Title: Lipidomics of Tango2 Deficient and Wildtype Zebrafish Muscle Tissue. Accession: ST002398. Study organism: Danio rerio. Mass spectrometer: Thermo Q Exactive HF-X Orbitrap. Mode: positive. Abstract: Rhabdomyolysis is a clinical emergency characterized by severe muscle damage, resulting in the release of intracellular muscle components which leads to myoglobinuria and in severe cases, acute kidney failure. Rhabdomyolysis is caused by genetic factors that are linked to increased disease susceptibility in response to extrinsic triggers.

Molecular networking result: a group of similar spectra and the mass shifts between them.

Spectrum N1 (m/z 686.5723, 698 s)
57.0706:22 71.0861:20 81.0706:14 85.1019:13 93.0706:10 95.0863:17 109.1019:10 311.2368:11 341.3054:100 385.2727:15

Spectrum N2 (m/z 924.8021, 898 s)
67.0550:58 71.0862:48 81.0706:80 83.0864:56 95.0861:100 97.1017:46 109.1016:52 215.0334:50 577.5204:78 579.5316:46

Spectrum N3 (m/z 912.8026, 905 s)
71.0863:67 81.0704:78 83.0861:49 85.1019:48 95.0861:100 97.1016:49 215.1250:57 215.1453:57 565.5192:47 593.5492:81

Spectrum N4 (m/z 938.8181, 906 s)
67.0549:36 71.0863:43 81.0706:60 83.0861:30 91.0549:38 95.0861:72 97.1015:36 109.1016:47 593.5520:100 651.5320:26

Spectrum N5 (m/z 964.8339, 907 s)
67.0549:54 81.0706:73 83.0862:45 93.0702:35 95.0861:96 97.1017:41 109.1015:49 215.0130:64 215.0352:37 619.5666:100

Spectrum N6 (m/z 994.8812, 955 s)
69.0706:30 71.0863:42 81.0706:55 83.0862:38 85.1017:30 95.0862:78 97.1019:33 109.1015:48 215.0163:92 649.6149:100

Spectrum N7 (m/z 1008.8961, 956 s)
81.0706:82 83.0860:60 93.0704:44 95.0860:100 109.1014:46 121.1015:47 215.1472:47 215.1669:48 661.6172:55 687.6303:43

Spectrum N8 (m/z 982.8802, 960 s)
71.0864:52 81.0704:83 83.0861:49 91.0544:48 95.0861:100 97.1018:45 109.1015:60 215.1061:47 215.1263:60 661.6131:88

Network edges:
N4 to N6: +56.0631, +C4H8
N3 to N4: +26.0155, +C2H2
N1 to N4: +252.2458, +C17H32O
N2 to N6: +70.0791, +C5H10
N5 to N6: +30.0473, +C2H6
N3 to N8: +70.0776, +C5H10
N3 to N7: +96.0935, +C7H12

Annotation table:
N4: Likely formula C60H104O6 ([M+NH4]+, ion C60H108NO6+). Likely class: Glycerolipids.
N6: Lipid: TG 61:6 (C64H112O6, [M+NH4]+).
N3: [M+NH4]+ of TG 55:5, C58H102O6 (rule-based lipid annotation).
N1: Best ion formula, uncertain: C43H76NO5+.
N2: Best ion formula, uncertain: C59H106NO6+.
N5: Likely formula C62H106O6 ([M+NH4]+, ion C62H110NO6+). Likely class: Glycerolipids.
N8: Best ion formula, uncertain: C63H116NO6+.
N7: Lipid: TG 62:6 (C65H114O6, [M+NH4]+).
